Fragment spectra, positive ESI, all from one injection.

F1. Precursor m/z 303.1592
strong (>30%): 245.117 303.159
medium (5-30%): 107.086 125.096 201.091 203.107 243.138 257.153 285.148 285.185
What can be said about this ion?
Composition C18H23O4+; not identified further. It comes off at 8.9 min.
Assigned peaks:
  m/z 107.086 C8H11+
  m/z 125.096 C8H13O+
  m/z 201.091 C13H13O2+
  m/z 203.107 C13H15O2+
  m/z 243.138 C16H19O2+ loss of C2H4O2
  m/z 245.117 C15H17O3+ loss of C3H6O
  m/z 257.153 C17H21O2+ loss of CH2O2
  m/z 285.148 C18H21O3+ loss of H2O
  m/z 303.159 C18H23O4+ precursor

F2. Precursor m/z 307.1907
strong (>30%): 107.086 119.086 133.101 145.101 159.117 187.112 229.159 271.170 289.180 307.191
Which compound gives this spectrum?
Composition C18H27O4+; not identified further. It comes off at 8.4 min.
Assigned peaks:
  m/z 107.086 C8H11+
  m/z 119.086 C9H11+
  m/z 133.101 C10H13+
  m/z 145.101 C11H13+
  m/z 159.117 C12H15+
  m/z 187.112 C13H15O+
  m/z 229.159 C16H21O+ loss of C2H6O3
  m/z 271.170 C18H23O2+ loss of 2 H2O
  m/z 289.180 C18H25O3+ loss of H2O
  m/z 307.191 C18H27O4+ precursor

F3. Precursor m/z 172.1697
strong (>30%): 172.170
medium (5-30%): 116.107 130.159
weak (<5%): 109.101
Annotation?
Likely formula C10H21NO ([M+H]+, ion C10H22NO+). Class: Carboxylic acids and derivatives. It comes off at 8.5 min.
Candidates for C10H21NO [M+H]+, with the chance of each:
  N,N-Dibutylacetamide, CCCCN(CCCC)C(C)=O 0.17
  something else 0.83
Assigned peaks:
  m/z 109.101 C8H13+ loss of C2H9NO
  m/z 116.107 C6H14NO+ loss of C4H8
  m/z 130.159 C8H20N+ loss of C2H2O
  m/z 172.170 C10H22NO+ precursor

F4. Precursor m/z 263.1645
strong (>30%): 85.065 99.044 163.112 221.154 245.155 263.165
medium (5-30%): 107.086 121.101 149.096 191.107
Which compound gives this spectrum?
Composition C16H23O3+; not identified further. It comes off at 8.6 min.
Assigned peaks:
  m/z 85.065 C5H9O+
  m/z 99.044 C5H7O2+
  m/z 107.086 C8H11+
  m/z 121.101 C9H13+
  m/z 149.096 C10H13O+
  m/z 163.112 C11H15O+
  m/z 191.107 C12H15O2+ loss of C4H8O
  m/z 221.154 C14H21O2+ loss of C2H2O
  m/z 245.155 C16H21O2+ loss of H2O
  m/z 263.165 C16H23O3+ precursor

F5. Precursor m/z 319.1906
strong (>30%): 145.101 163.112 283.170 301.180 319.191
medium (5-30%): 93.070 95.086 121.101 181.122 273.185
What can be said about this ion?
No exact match. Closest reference: parthenolide, C=C1C(=O)OC2C1CCC(C)=CCCC1(C)OC21 ([M+H]+ 249.1485), shifted by +70.0419 (+C4H6O). Ion C19H27O4+, neutral C19H26O4. The link is tentative. It comes off at 8.7 min.
Assigned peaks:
  m/z 93.070 C7H9+
  m/z 95.086 C7H11+
  m/z 121.101 C9H13+
  m/z 145.101 C11H13+
  m/z 163.112 C11H15O+
  m/z 273.185 C18H25O2+ loss of CH2O2
  m/z 283.170 C19H23O2+ loss of 2 H2O
  m/z 301.180 C19H25O3+ loss of H2O
  m/z 319.191 C19H27O4+ precursor

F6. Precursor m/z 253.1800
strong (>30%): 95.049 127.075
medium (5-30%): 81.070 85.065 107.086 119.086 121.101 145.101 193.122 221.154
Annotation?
Likely formula C15H24O3 ([M+H]+, ion C15H25O3+). It comes off at 9.0 min.
Assigned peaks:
  m/z 81.070 C6H9+
  m/z 85.065 C5H9O+
  m/z 95.049 C6H7O+
  m/z 107.086 C8H11+
  m/z 119.086 C9H11+
  m/z 121.101 C9H13+
  m/z 127.075 C7H11O2+
  m/z 193.122 C12H17O2+ loss of C3H8O
  m/z 221.154 C14H21O2+ loss of CH4O

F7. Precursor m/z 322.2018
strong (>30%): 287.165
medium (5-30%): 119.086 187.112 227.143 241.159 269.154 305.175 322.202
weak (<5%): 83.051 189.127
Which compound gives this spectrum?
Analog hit: Psilostachyin B | C=C1C(=O)OC2C1CCC(C)=C1CCC(=O)OC12C | [M+NH4]+ | delta +42.0470 | +C3H6. Likely C18H24O4, observed as [M+NH4]+. Treat the relationship as a lead only. It comes off at 8.6 min.
Assigned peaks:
  m/z 119.086 C9H11+
  m/z 187.112 C13H15O+
  m/z 189.127 C13H17O+
  m/z 227.143 C16H19O+ loss of C2H9NO3
  m/z 241.159 C17H21O+ loss of CH7NO3
  m/z 269.154 C18H21O2+ loss of 2 H2O + NH3
  m/z 287.165 C18H23O3+ loss of H2O + NH3
  m/z 305.175 C18H25O4+ loss of NH3
  m/z 322.202 C18H28NO4+ precursor

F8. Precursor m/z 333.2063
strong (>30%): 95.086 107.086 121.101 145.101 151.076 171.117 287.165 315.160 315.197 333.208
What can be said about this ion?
Composition C20H29O4+; not identified further. It comes off at 8.3 min.
Assigned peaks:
  m/z 95.086 C7H11+
  m/z 107.086 C8H11+
  m/z 121.101 C9H13+
  m/z 145.101 C11H13+
  m/z 151.076 C9H11O2+
  m/z 171.117 C13H15+
  m/z 287.165 C18H23O3+ loss of C2H6O
  m/z 333.208 C20H29O4+ precursor

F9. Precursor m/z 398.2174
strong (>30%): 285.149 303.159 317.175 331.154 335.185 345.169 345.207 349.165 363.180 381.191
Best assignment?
Likely formula C20H28O7 ([M+NH4]+, ion C20H32NO7+). It comes off at 8.3 min.
Assigned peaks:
  m/z 285.149 C18H21O3+
  m/z 303.159 C18H23O4+ loss of C2H9NO3
  m/z 317.175 C19H25O4+ loss of CH7NO3
  m/z 331.154 C19H23O5+ loss of CH9NO2
  m/z 335.185 C19H27O5+ loss of CH5NO2
  m/z 345.169 C20H25O5+ loss of 2 H2O + NH3
  m/z 349.165 C19H25O6+ loss of CH7NO
  m/z 363.180 C20H27O6+ loss of H2O + NH3
  m/z 381.191 C20H29O7+ loss of NH3

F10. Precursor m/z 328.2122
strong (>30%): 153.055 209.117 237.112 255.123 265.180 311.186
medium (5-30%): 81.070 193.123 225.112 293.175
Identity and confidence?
Likely formula C17H26O5 ([M+NH4]+, ion C17H30NO5+). It comes off at 8.8 min.
Assigned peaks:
  m/z 81.070 C6H9+
  m/z 153.055 C8H9O3+
  m/z 193.123 C12H17O2+
  m/z 209.117 C12H17O3+
  m/z 225.112 C12H17O4+
  m/z 255.123 C13H19O5+ loss of C4H11N
  m/z 265.180 C16H25O3+ loss of CH5NO2
  m/z 293.175 C17H25O4+ loss of H2O + NH3
  m/z 311.186 C17H27O5+ loss of NH3

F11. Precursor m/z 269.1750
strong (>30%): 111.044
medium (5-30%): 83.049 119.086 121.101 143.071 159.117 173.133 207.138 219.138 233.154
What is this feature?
Likely formula C15H24O4 ([M+H]+, ion C15H25O4+). It comes off at 8.8 min.
Assigned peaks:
  m/z 83.049 C5H7O+
  m/z 111.044 C6H7O2+
  m/z 119.086 C9H11+
  m/z 121.101 C9H13+
  m/z 143.071 C7H11O3+
  m/z 159.117 C12H15+
  m/z 173.133 C13H17+ loss of C2H8O4
  m/z 207.138 C13H19O2+ loss of C2H6O2
  m/z 219.138 C14H19O2+ loss of CH6O2
  m/z 233.154 C15H21O2+ loss of 2 H2O

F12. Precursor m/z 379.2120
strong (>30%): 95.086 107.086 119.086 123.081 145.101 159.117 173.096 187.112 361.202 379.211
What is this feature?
Likely formula C21H30O6 ([M+H]+, ion C21H31O6+). It comes off at 8.5 min.
Assigned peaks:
  m/z 95.086 C7H11+
  m/z 107.086 C8H11+
  m/z 119.086 C9H11+
  m/z 123.081 C8H11O+
  m/z 145.101 C11H13+
  m/z 159.117 C12H15+
  m/z 173.096 C12H13O+
  m/z 187.112 C13H15O+
  m/z 361.202 C21H29O5+ loss of H2O
  m/z 379.211 C21H31O6+ precursor

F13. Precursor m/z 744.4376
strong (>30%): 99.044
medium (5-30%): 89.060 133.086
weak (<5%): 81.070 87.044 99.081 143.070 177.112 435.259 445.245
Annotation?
Likely formula C34H62O16 ([M+NH4]+, ion C34H66NO16+). It comes off at 8.5 min.
Assigned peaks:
  m/z 87.044 C4H7O2+
  m/z 89.060 C4H9O2+
  m/z 99.044 C5H7O2+
  m/z 133.086 C6H13O3+
  m/z 177.112 C8H17O4+

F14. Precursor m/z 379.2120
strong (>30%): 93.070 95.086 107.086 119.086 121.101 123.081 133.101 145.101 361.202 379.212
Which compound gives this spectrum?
Composition C21H31O6+; not identified further. It comes off at 9.0 min.
Assigned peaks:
  m/z 93.070 C7H9+
  m/z 95.086 C7H11+
  m/z 107.086 C8H11+
  m/z 119.086 C9H11+
  m/z 121.101 C9H13+
  m/z 123.081 C8H11O+
  m/z 133.101 C10H13+
  m/z 145.101 C11H13+
  m/z 361.202 C21H29O5+ loss of H2O
  m/z 379.212 C21H31O6+ precursor

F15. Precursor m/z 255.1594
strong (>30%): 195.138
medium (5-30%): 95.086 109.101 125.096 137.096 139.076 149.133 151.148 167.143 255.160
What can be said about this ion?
Composition C14H23O4+; not identified further. It comes off at 8.6 min.
Assigned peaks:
  m/z 95.086 C7H11+
  m/z 109.101 C8H13+
  m/z 125.096 C8H13O+
  m/z 137.096 C9H13O+
  m/z 139.076 C8H11O2+
  m/z 149.133 C11H17+
  m/z 151.148 C11H19+
  m/z 167.143 C11H19O+ loss of C3H4O3
  m/z 195.138 C12H19O2+ loss of C2H4O2
  m/z 255.160 C14H23O4+ precursor

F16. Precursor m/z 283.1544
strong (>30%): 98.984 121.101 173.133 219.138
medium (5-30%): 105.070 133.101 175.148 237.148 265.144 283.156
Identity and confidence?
Likely formula C15H22O5 ([M+H]+, ion C15H23O5+). It comes off at 8.5 min.
Assigned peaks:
  m/z 105.070 C8H9+
  m/z 121.101 C9H13+
  m/z 133.101 C10H13+
  m/z 173.133 C13H17+
  m/z 175.148 C13H19+
  m/z 219.138 C14H19O2+ loss of CH2O2 + H2O
  m/z 237.148 C14H21O3+ loss of CH2O2
  m/z 265.144 C15H21O4+ loss of H2O
  m/z 283.156 C15H23O5+ precursor

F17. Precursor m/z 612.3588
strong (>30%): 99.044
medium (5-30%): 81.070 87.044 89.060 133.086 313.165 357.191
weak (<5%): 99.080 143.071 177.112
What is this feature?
Likely formula C28H50O13 ([M+NH4]+, ion C28H54NO13+). Class: Carboxylic acids and derivatives. It comes off at 8.5 min.
Assigned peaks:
  m/z 81.070 C6H9+
  m/z 87.044 C4H7O2+
  m/z 89.060 C4H9O2+
  m/z 99.044 C5H7O2+
  m/z 99.080 C6H11O+
  m/z 133.086 C6H13O3+
  m/z 177.112 C8H17O4+
  m/z 313.165 C16H25O6+

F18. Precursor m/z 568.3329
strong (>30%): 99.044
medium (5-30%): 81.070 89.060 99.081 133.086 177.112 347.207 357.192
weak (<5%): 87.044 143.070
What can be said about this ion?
Likely formula C26H46O12 ([M+NH4]+, ion C26H50NO12+). It comes off at 8.4 min.
Assigned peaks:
  m/z 81.070 C6H9+
  m/z 89.060 C4H9O2+
  m/z 99.044 C5H7O2+
  m/z 99.081 C6H11O+
  m/z 133.086 C6H13O3+
  m/z 177.112 C8H17O4+
  m/z 347.207 C17H31O7+

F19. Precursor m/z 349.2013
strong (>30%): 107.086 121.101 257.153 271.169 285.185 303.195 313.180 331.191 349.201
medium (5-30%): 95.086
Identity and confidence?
Composition C20H29O5+; not identified further. It comes off at 9.0 min.
Assigned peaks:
  m/z 95.086 C7H11+
  m/z 107.086 C8H11+
  m/z 121.101 C9H13+
  m/z 257.153 C17H21O2+ loss of C3H8O3
  m/z 271.169 C18H23O2+ loss of C2H6O3
  m/z 285.185 C19H25O2+ loss of CH2O2 + H2O
  m/z 303.195 C19H27O3+ loss of CH2O2
  m/z 313.180 C20H25O3+ loss of 2 H2O
  m/z 331.191 C20H27O4+ loss of H2O
  m/z 349.201 C20H29O5+ precursor

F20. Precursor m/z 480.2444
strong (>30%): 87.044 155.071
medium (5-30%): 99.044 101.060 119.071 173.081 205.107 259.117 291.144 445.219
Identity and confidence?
Likely formula C21H34O11 ([M+NH4]+, ion C21H38NO11+). It comes off at 8.6 min.
Assigned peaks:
  m/z 87.044 C4H7O2+
  m/z 99.044 C5H7O2+
  m/z 101.060 C5H9O2+
  m/z 119.071 C5H11O3+
  m/z 155.071 C8H11O3+
  m/z 173.081 C8H13O4+
  m/z 205.107 C9H17O5+
  m/z 259.117 C12H19O6+
  m/z 291.144 C13H23O7+

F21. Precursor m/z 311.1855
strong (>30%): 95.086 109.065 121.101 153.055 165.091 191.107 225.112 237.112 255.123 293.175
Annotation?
Composition C17H27O5+; not identified further. It comes off at 8.8 min.
Assigned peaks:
  m/z 95.086 C7H11+
  m/z 109.065 C7H9O+
  m/z 121.101 C9H13+
  m/z 153.055 C8H9O3+
  m/z 165.091 C10H13O2+
  m/z 191.107 C12H15O2+
  m/z 225.112 C12H17O4+ loss of C5H10O
  m/z 237.112 C13H17O4+ loss of C4H10O
  m/z 255.123 C13H19O5+ loss of C4H8
  m/z 293.175 C17H25O4+ loss of H2O

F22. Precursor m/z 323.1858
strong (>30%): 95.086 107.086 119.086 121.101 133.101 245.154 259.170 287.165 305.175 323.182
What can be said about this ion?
No confident match or formula. It comes off at 8.4 min.

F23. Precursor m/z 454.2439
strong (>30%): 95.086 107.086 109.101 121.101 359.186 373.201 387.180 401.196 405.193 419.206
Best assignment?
Likely formula C23H32O8 ([M+NH4]+, ion C23H36NO8+). It comes off at 8.4 min.
Assigned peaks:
  m/z 95.086 C7H11+
  m/z 107.086 C8H11+
  m/z 109.101 C8H13+
  m/z 121.101 C9H13+
  m/z 359.186 C21H27O5+ loss of C2H9NO3
  m/z 373.201 C22H29O5+ loss of CH7NO3
  m/z 387.180 C22H27O6+ loss of CH9NO2
  m/z 401.196 C23H29O6+ loss of 2 H2O + NH3
  m/z 419.206 C23H31O7+ loss of H2O + NH3

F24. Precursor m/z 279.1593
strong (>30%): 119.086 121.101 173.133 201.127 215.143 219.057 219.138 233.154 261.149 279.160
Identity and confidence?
Likely formula C16H22O4 ([M+H]+, ion C16H23O4+). It comes off at 8.4 min.
Assigned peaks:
  m/z 119.086 C9H11+
  m/z 121.101 C9H13+
  m/z 173.133 C13H17+
  m/z 201.127 C14H17O+ loss of C2H6O3
  m/z 215.143 C15H19O+ loss of CH2O2 + H2O
  m/z 219.138 C14H19O2+ loss of C2H4O2
  m/z 233.154 C15H21O2+ loss of CH2O2
  m/z 261.149 C16H21O3+ loss of H2O
  m/z 279.160 C16H23O4+ precursor

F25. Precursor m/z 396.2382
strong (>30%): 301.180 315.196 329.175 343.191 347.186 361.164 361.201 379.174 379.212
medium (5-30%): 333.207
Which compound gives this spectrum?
Likely formula C21H30O6 ([M+NH4]+, ion C21H34NO6+). It comes off at 8.8 min.
Assigned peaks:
  m/z 301.180 C19H25O3+ loss of C2H9NO3
  m/z 315.196 C20H27O3+ loss of CH7NO3
  m/z 329.175 C20H25O4+ loss of CH9NO2
  m/z 333.207 C20H29O4+ loss of CH5NO2
  m/z 343.191 C21H27O4+ loss of 2 H2O + NH3
  m/z 347.186 C20H27O5+ loss of CH7NO
  m/z 361.201 C21H29O5+ loss of H2O + NH3
  m/z 379.212 C21H31O6+ loss of NH3

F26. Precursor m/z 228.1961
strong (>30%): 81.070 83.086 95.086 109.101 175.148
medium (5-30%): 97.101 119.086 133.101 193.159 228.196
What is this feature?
Composition C13H26NO2+; not identified further. Class: Fatty Acyls. It comes off at 8.3 min.
Assigned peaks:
  m/z 81.070 C6H9+
  m/z 83.086 C6H11+
  m/z 95.086 C7H11+
  m/z 97.101 C7H13+
  m/z 109.101 C8H13+
  m/z 119.086 C9H11+
  m/z 133.101 C10H13+ loss of C3H13NO2
  m/z 175.148 C13H19+ loss of 2 H2O + NH3
  m/z 193.159 C13H21O+ loss of H2O + NH3
  m/z 228.196 C13H26NO2+ precursor

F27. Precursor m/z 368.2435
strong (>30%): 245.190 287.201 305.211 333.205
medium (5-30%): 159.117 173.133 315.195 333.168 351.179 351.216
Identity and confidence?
Likely formula C20H30O5 ([M+NH4]+, ion C20H34NO5+). It comes off at 8.7 min.
Assigned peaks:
  m/z 159.117 C12H15+
  m/z 173.133 C13H17+
  m/z 245.190 C17H25O+
  m/z 287.201 C19H27O2+ loss of CH7NO3
  m/z 305.211 C19H29O3+ loss of CH5NO2
  m/z 315.195 C20H27O3+ loss of 2 H2O + NH3
  m/z 333.205 C20H29O4+ loss of H2O + NH3
  m/z 351.216 C20H31O5+ loss of NH3

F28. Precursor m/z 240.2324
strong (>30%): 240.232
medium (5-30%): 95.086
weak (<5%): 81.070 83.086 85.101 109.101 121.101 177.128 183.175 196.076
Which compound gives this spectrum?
Composition C15H30NO+; not identified further. It comes off at 8.6 min.
Assigned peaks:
  m/z 81.070 C6H9+
  m/z 83.086 C6H11+
  m/z 85.101 C6H13+
  m/z 95.086 C7H11+
  m/z 109.101 C8H13+
  m/z 121.101 C9H13+
  m/z 183.175 C12H23O+ loss of C3H7N
  m/z 240.232 C15H30NO+ precursor

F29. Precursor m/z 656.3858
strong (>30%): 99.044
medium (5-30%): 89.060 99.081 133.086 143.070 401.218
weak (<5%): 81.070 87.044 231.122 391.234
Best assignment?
Likely formula C30H54O14 ([M+NH4]+, ion C30H58NO14+). It comes off at 8.5 min.
Assigned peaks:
  m/z 81.070 C6H9+
  m/z 89.060 C4H9O2+
  m/z 99.044 C5H7O2+
  m/z 99.081 C6H11O+
  m/z 133.086 C6H13O3+
  m/z 143.070 C7H11O3+
  m/z 391.234 C19H35O8+

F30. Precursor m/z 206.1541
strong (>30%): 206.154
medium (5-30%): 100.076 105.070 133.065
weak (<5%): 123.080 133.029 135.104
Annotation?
Composition C13H20NO+; not identified further. It comes off at 8.4 min.
Assigned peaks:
  m/z 100.076 C5H10NO+
  m/z 105.070 C8H9+
  m/z 133.065 C9H9O+ loss of C4H11N
  m/z 206.154 C13H20NO+ precursor

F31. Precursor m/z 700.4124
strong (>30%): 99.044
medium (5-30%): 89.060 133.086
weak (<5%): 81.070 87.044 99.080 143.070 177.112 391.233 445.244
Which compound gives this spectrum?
Likely formula C32H58O15 ([M+NH4]+, ion C32H62NO15+). Class: Carboxylic acids and derivatives. It comes off at 8.5 min.
Assigned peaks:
  m/z 89.060 C4H9O2+
  m/z 99.044 C5H7O2+
  m/z 99.080 C6H11O+
  m/z 133.086 C6H13O3+

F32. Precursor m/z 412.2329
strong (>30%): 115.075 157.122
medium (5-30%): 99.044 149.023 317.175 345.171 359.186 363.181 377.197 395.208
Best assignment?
Likely formula C21H30O7 ([M+NH4]+, ion C21H34NO7+). It comes off at 8.5 min.
Assigned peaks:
  m/z 99.044 C5H7O2+
  m/z 115.075 C6H11O2+
  m/z 149.023 C8H5O3+
  m/z 157.122 C9H17O2+
  m/z 317.175 C19H25O4+ loss of C2H9NO3
  m/z 345.171 C20H25O5+ loss of CH9NO2
  m/z 359.186 C21H27O5+ loss of 2 H2O + NH3
  m/z 363.181 C20H27O6+ loss of CH7NO
  m/z 377.197 C21H29O6+ loss of H2O + NH3
  m/z 395.208 C21H31O7+ loss of NH3

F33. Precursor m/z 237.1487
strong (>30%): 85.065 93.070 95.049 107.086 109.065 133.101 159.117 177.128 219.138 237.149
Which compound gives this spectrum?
Composition C14H21O3+; not identified further. It comes off at 8.5 min.
Assigned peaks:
  m/z 85.065 C5H9O+
  m/z 93.070 C7H9+
  m/z 95.049 C6H7O+
  m/z 107.086 C8H11+
  m/z 109.065 C7H9O+
  m/z 133.101 C10H13+
  m/z 159.117 C12H15+ loss of C2H6O3
  m/z 177.128 C12H17O+ loss of C2H4O2
  m/z 219.138 C14H19O2+ loss of H2O
  m/z 237.149 C14H21O3+ precursor

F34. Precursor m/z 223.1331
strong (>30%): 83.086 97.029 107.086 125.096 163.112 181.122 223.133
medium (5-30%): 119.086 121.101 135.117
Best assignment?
Composition C13H19O3+; not identified further. It comes off at 8.4 min.
Assigned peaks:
  m/z 83.086 C6H11+
  m/z 97.029 C5H5O2+
  m/z 107.086 C8H11+
  m/z 119.086 C9H11+
  m/z 121.101 C9H13+
  m/z 125.096 C8H13O+ loss of C5H6O2
  m/z 135.117 C10H15+ loss of C3H4O3
  m/z 163.112 C11H15O+ loss of C2H4O2
  m/z 181.122 C11H17O2+ loss of C2H2O
  m/z 223.133 C13H19O3+ precursor

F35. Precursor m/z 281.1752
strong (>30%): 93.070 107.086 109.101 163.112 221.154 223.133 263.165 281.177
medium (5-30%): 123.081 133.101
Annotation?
Likely formula C16H24O4 ([M+H]+, ion C16H25O4+). It comes off at 8.8 min.
Assigned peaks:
  m/z 93.070 C7H9+
  m/z 107.086 C8H11+
  m/z 109.101 C8H13+
  m/z 123.081 C8H11O+
  m/z 133.101 C10H13+
  m/z 163.112 C11H15O+
  m/z 221.154 C14H21O2+ loss of C2H4O2
  m/z 223.133 C13H19O3+ loss of C3H6O
  m/z 263.165 C16H23O3+ loss of H2O
  m/z 281.177 C16H25O4+ precursor

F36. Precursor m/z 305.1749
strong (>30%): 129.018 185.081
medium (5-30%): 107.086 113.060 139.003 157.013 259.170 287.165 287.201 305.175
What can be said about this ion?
Composition C18H25O4+; not identified further. It comes off at 8.8 min.
Assigned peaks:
  m/z 107.086 C8H11+
  m/z 113.060 C6H9O2+
  m/z 129.018 C5H5O4+
  m/z 185.081 C9H13O4+
  m/z 259.170 C17H23O2+ loss of CH2O2
  m/z 287.165 C18H23O3+ loss of H2O
  m/z 305.175 C18H25O4+ precursor

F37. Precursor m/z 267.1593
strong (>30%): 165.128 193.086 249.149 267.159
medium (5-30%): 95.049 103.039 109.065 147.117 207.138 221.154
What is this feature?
Composition C15H23O4+; not identified further. It comes off at 8.7 min.
Assigned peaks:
  m/z 95.049 C6H7O+
  m/z 103.039 C4H7O3+
  m/z 109.065 C7H9O+
  m/z 147.117 C11H15+
  m/z 165.128 C11H17O+
  m/z 193.086 C11H13O3+ loss of C4H10O
  m/z 207.138 C13H19O2+ loss of C2H4O2
  m/z 221.154 C14H21O2+ loss of CH2O2
  m/z 249.149 C15H21O3+ loss of H2O
  m/z 267.159 C15H23O4+ precursor

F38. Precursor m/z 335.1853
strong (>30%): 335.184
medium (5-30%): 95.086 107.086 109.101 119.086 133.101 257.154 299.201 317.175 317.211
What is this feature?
Composition C19H27O5+; not identified further. It comes off at 8.9 min.
Assigned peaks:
  m/z 95.086 C7H11+
  m/z 107.086 C8H11+
  m/z 109.101 C8H13+
  m/z 119.086 C9H11+
  m/z 133.101 C10H13+
  m/z 257.154 C17H21O2+ loss of C2H6O3
  m/z 317.175 C19H25O4+ loss of H2O
  m/z 335.184 C19H27O5+ precursor

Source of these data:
Source given for the study: environmental samples
MS platform: Q Exactive
Study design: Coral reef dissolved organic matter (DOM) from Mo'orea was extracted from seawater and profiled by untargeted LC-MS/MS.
Setting: coral reef, Mo'orea
Material: seawater DOM (PPL extract)
Method: Q Exactive LC-MS/MS, PPL extract
Title: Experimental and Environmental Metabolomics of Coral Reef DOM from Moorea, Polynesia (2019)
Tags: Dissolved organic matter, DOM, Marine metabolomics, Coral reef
